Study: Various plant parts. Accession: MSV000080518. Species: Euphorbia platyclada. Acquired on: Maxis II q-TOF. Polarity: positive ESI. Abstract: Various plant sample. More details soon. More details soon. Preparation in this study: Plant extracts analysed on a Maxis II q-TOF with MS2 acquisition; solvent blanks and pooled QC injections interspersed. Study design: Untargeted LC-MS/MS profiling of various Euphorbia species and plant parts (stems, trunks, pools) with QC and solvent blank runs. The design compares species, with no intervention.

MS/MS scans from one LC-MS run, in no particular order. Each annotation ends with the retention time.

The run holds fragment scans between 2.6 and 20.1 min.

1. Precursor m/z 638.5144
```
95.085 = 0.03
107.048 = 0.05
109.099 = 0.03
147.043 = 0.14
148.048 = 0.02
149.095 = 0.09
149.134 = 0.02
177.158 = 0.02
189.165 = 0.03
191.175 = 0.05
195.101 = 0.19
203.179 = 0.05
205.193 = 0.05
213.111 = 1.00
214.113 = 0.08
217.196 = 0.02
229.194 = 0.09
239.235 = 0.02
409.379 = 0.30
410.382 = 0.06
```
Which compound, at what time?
C41H68NO4+; most likely C41H64O4 as [M+NH4]+. No structure assigned. Retention time: 19.08 min.
Peak assignments: m/z 107.048 C7H7O+; m/z 147.043 C9H7O2+; m/z 149.095 C10H13O+; m/z 195.101 C11H15O3+; m/z 213.111 C11H17O4+; m/z 229.194 C17H25+; m/z 409.379 C30H49+

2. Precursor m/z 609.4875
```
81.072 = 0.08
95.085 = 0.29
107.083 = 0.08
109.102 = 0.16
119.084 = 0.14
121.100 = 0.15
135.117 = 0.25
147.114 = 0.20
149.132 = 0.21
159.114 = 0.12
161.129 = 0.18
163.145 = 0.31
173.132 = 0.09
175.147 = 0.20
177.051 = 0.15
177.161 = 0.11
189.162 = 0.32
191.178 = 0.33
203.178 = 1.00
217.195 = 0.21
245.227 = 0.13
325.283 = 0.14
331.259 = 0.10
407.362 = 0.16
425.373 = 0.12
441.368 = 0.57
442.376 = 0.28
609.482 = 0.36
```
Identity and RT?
Ion formula C40H65O4+; adduct and structure open. Likely class: Prenol lipids. Retention time: 18.50 min.
Peak assignments: m/z 95.085 C7H11+; m/z 109.102 C8H13+; m/z 119.084 C9H11+; m/z 135.117 C10H15+; m/z 173.132 C13H17+; m/z 175.147 C13H19+; m/z 245.227 C18H29+; m/z 331.259 C22H35O2+; m/z 407.362 C30H47+; m/z 425.373 C30H49O+ loss of C10H16O3; m/z 441.368 C30H49O2+ loss of C10H16O2; m/z 609.482 C40H65O4+ precursor

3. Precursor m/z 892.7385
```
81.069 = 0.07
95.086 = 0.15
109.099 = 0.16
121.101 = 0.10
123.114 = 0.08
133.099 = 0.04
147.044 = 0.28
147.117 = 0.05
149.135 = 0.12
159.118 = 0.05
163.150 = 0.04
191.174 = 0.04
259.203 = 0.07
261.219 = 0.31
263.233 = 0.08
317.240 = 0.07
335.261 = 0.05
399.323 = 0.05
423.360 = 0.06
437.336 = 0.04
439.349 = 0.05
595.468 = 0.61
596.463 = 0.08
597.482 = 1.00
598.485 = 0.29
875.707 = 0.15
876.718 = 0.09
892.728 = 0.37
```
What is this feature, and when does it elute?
Ion formula C57H98NO6+; adduct and structure open. Retention time: 19.28 min.
Peak assignments: m/z 81.069 C6H9+; m/z 95.086 C7H11+; m/z 109.099 C8H13+; m/z 147.044 C9H7O2+; m/z 147.117 C11H15+; m/z 159.118 C12H15+; m/z 163.150 C12H19+; m/z 259.203 C18H27O+; m/z 261.219 C18H29O+; m/z 399.323 C27H43O2+; m/z 423.360 C30H47O+; m/z 437.336 C30H45O2+; m/z 595.468 C39H63O4+; m/z 596.463 C38H62NO4+; m/z 597.482 C39H65O4+; m/z 875.707 C57H95O6+ loss of NH3; m/z 892.728 C57H98NO6+ precursor

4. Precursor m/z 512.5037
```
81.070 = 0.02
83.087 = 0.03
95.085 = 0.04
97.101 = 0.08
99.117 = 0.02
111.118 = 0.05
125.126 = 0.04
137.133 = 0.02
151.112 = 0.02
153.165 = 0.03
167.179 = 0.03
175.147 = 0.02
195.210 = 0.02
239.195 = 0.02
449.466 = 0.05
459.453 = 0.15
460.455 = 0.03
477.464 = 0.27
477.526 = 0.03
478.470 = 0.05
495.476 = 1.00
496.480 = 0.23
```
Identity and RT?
Ion formula C32H66NO3+; adduct and structure open. Retention time: 18.77 min.
Peak assignments: m/z 97.101 C7H13+; m/z 111.118 C8H15+; m/z 449.466 C31H61O+ loss of CH5NO2; m/z 459.453 C32H59O+ loss of 2 H2O + NH3; m/z 477.464 C32H61O2+ loss of H2O + NH3; m/z 495.476 C32H63O3+ loss of NH3

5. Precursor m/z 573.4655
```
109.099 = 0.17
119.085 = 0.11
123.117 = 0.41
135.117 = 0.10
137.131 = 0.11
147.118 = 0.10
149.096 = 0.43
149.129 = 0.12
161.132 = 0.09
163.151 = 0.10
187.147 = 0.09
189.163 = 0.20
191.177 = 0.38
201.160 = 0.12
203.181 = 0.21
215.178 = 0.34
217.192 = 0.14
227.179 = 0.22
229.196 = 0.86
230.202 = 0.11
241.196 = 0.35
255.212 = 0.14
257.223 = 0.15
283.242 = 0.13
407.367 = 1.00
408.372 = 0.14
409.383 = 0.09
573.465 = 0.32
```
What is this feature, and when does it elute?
Ion formula C40H61O2+; adduct and structure open. Retention time: 18.99 min.
Peak assignments: m/z 109.099 C8H13+; m/z 119.085 C9H11+; m/z 123.117 C9H15+; m/z 135.117 C10H15+; m/z 147.118 C11H15+; m/z 149.096 C10H13O+; m/z 187.147 C14H19+; m/z 215.178 C16H23+; m/z 227.179 C17H23+; m/z 229.196 C17H25+; m/z 241.196 C18H25+; m/z 255.212 C19H27+; m/z 257.223 C19H29+; m/z 283.242 C21H31+; m/z 407.367 C30H47+ loss of C10H14O2; m/z 409.383 C30H49+ loss of C10H12O2; m/z 573.465 C40H61O2+ precursor

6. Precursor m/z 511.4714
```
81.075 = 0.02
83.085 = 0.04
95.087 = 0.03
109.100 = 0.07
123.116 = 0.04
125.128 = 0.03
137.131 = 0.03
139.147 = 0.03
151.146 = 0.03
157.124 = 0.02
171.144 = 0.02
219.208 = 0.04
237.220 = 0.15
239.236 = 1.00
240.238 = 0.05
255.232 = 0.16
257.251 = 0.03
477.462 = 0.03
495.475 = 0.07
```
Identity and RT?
Ion formula probably C32H63O4+. Likely class: Fatty Acyls. Retention time: 18.83 min.
Peak assignments: m/z 83.085 C6H11+; m/z 109.100 C8H13+; m/z 123.116 C9H15+; m/z 237.220 C16H29O+; m/z 239.236 C16H31O+; m/z 255.232 C16H31O2+

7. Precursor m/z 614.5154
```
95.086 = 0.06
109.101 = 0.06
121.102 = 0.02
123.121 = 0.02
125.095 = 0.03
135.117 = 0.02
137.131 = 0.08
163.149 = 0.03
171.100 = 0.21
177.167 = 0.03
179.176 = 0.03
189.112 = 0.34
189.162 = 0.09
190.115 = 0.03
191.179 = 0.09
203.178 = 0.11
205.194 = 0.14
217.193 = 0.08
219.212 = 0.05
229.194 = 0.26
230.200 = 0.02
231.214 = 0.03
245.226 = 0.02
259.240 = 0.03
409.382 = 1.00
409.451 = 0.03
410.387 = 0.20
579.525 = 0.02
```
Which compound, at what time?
C39H68NO4+; most likely C39H64O4 as [M+NH4]+. No structure assigned. Retention time: 18.85 min.
Peak assignments: m/z 95.086 C7H11+; m/z 109.101 C8H13+; m/z 171.100 C9H15O3+; m/z 189.112 C9H17O4+; m/z 219.212 C16H27+; m/z 229.194 C17H25+; m/z 409.382 C30H49+

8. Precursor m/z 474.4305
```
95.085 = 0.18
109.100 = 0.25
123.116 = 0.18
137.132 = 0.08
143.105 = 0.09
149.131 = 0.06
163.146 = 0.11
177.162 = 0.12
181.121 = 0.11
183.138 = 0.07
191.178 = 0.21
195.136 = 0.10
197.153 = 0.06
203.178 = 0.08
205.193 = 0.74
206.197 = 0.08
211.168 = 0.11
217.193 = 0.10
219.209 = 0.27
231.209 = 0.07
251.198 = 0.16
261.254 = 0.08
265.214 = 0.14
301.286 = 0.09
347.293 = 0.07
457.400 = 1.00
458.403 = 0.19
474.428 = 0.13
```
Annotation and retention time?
Ion formula C31H56NO2+; adduct and structure open. Retention time: 18.68 min.
Peak assignments: m/z 95.085 C7H11+; m/z 109.100 C8H13+; m/z 123.116 C9H15+; m/z 143.105 C8H15O2+; m/z 163.146 C12H19+; m/z 181.121 C11H17O2+; m/z 183.138 C11H19O2+; m/z 195.136 C12H19O2+; m/z 197.153 C12H21O2+; m/z 211.168 C13H23O2+; m/z 219.209 C16H27+; m/z 231.209 C17H27+; m/z 251.198 C16H27O2+; m/z 261.254 C19H33+; m/z 265.214 C17H29O2+; m/z 301.286 C22H37+ loss of C9H19NO2; m/z 347.293 C23H39O2+ loss of C8H17N; m/z 457.400 C31H53O2+ loss of NH3; m/z 474.428 C31H56NO2+ precursor

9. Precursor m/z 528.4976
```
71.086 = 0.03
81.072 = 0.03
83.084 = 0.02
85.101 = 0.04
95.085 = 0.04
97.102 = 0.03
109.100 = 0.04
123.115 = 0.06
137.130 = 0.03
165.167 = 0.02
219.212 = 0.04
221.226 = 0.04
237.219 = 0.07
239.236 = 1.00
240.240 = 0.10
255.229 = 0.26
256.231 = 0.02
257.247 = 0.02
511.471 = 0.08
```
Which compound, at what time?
C32H66NO4+; most likely C32H62O4 as [M+NH4]+. No structure assigned. Retention time: 18.83 min.
Structure candidates for C32H62O4 [M+NH4]+, most likely first: 9-hexadecanoyloxyhexadecanoic acid, CCCCCCCCCCCCCCCC(=O)OC(CCCCCCC)CCCCCCCC(=O)O: 0.13; 15-hexadecanoyloxyhexadecanoic acid, CCCCCCCCCCCCCCCC(=O)OC(C)CCCCCCCCCCCCCC(=O)O: 0.08; 16-hexadecanoyloxyhexadecanoic acid, CCCCCCCCCCCCCCCC(=O)OCCCCCCCCCCCCCCCC(=O)O: 0.06; 3-hexadecanoyloxyhexadecanoic acid, CCCCCCCCCCCCCCCC(=O)OC(CCCCCCCCCCCCC)CC(=O)O: 0.05; 2-hexadecanoyloxyhexadecanoic acid, CCCCCCCCCCCCCCCC(=O)OC(CCCCCCCCCCCCCC)C(=O)O: 0.04; none of these: 0.64
Peak assignments: m/z 85.101 C6H13+; m/z 95.085 C7H11+; m/z 109.100 C8H13+; m/z 123.115 C9H15+; m/z 237.219 C16H29O+; m/z 239.236 C16H31O+; m/z 255.229 C16H31O2+; m/z 511.471 C32H63O4+ loss of NH3

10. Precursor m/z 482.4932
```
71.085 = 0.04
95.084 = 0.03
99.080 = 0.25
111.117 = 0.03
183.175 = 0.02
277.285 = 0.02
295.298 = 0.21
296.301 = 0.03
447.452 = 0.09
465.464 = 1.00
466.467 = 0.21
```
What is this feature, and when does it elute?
C31H64NO2+; most likely C31H60O2 as [M+NH4]+. No structure assigned. Retention time: 19.36 min.
Structure candidates for C31H60O2 [M+NH4]+, most likely first: 12,14-Hentriacontanedione, CCCCCCCCCCCCCCCCCC(=O)CC(=O)CCCCCCCCCCC: 0.08; hentriacontane-2,20-dione, CCCCCCCCCCCC(=O)CCCCCCCCCCCCCCCCCC(C)=O: 0.05; hentriacontane-2,18-dione, CCCCCCCCCCCCCC(=O)CCCCCCCCCCCCCCCC(C)=O: 0.03; none of these: 0.84
Peak assignments: m/z 99.080 C6H11O+; m/z 295.298 C20H39O+ loss of C11H25NO; m/z 447.452 C31H59O+ loss of H2O + NH3; m/z 465.464 C31H61O2+ loss of NH3

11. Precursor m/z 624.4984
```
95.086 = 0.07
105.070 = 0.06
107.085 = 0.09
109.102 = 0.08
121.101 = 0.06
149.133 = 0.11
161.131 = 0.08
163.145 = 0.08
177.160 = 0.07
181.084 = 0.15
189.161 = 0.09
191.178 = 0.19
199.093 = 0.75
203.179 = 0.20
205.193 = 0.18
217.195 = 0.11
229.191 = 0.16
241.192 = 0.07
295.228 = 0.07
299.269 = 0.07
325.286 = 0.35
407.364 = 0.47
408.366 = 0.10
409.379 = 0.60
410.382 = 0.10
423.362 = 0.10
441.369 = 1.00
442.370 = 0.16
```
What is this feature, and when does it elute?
C40H66NO4+; most likely C40H62O4 as [M+NH4]+. No structure assigned. Retention time: 18.69 min.
Peak assignments: m/z 95.086 C7H11+; m/z 105.070 C8H9+; m/z 107.085 C8H11+; m/z 109.102 C8H13+; m/z 181.084 C10H13O3+; m/z 241.192 C18H25+; m/z 295.228 C18H31O3+; m/z 325.286 C24H37+; m/z 407.364 C30H47+; m/z 409.379 C30H49+; m/z 423.362 C30H47O+; m/z 441.369 C30H49O2+ loss of C10H17NO2

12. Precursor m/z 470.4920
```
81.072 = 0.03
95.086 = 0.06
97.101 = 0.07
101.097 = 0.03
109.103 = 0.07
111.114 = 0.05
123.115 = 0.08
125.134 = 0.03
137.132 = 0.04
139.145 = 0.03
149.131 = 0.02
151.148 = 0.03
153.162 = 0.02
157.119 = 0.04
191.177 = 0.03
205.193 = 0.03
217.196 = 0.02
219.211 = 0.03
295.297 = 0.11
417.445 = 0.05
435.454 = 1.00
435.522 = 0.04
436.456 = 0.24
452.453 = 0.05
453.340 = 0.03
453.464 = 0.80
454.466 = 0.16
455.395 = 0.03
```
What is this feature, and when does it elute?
C30H64NO2+; most likely C30H60O2 as [M+NH4]+. No structure assigned. Retention time: 18.85 min.
Peak assignments: m/z 95.086 C7H11+; m/z 97.101 C7H13+; m/z 109.103 C8H13+; m/z 123.115 C9H15+; m/z 417.445 C30H57+ loss of 2 H2O + NH3; m/z 435.454 C30H59O+ loss of H2O + NH3; m/z 453.464 C30H61O2+ loss of NH3

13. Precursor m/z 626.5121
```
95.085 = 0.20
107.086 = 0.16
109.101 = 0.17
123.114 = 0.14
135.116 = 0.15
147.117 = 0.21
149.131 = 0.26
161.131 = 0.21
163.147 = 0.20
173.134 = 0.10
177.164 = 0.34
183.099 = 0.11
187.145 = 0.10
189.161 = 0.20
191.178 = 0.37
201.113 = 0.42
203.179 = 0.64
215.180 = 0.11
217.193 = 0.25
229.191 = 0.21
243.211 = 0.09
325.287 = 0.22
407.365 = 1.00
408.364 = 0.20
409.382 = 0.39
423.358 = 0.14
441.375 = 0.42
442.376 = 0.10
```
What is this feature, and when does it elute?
Ion formula C40H68NO4+; adduct and structure open. Retention time: 18.81 min.
Peak assignments: m/z 95.085 C7H11+; m/z 107.086 C8H11+; m/z 109.101 C8H13+; m/z 135.116 C10H15+; m/z 147.117 C11H15+; m/z 163.147 C12H19+; m/z 201.113 C10H17O4+; m/z 215.180 C16H23+; m/z 243.211 C18H27+; m/z 325.287 C24H37+; m/z 407.365 C30H47+; m/z 408.364 C29H46N+; m/z 409.382 C30H49+; m/z 423.358 C30H47O+; m/z 441.375 C30H49O2+ loss of C10H19NO2

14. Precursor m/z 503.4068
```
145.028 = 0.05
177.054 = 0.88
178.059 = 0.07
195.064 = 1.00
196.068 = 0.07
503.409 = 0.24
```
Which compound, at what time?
Ion formula C32H55O4+; adduct and structure open. Retention time: 18.84 min.
Peak assignments: m/z 145.028 C9H5O2+; m/z 177.054 C10H9O3+; m/z 195.064 C10H11O4+; m/z 503.409 C32H55O4+ precursor

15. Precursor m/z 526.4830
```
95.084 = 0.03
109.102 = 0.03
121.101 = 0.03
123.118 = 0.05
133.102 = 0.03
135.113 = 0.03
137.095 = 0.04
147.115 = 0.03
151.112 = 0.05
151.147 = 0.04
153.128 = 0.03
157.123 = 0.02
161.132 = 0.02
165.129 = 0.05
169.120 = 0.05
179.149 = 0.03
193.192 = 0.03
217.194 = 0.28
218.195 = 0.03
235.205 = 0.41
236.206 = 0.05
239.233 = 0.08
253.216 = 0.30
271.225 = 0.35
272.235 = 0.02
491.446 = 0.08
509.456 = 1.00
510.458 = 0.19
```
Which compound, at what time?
Ion formula probably C32H64NO4+. Retention time: 18.36 min.
Peak assignments: m/z 123.118 C9H15+; m/z 151.112 C10H15O+; m/z 151.147 C11H19+; m/z 165.129 C11H17O+; m/z 169.120 C10H17O2+; m/z 235.205 C16H27O+; m/z 253.216 C16H29O2+; m/z 271.225 C16H31O3+; m/z 491.446 C32H59O3+ loss of H2O + NH3; m/z 509.456 C32H61O4+ loss of NH3

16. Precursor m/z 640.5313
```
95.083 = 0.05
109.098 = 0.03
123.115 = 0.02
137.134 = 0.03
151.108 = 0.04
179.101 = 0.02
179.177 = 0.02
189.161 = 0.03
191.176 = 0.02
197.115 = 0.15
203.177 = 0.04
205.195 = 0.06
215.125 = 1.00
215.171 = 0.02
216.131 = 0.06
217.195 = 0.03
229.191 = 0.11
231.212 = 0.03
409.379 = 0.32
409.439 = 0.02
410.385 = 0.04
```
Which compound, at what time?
C41H70NO4+; most likely C41H66O4 as [M+NH4]+. No structure assigned. Likely class: Prenol lipids. Retention time: 19.41 min.
Peak assignments: m/z 197.115 C11H17O3+; m/z 215.125 C11H19O4+; m/z 409.379 C30H49+
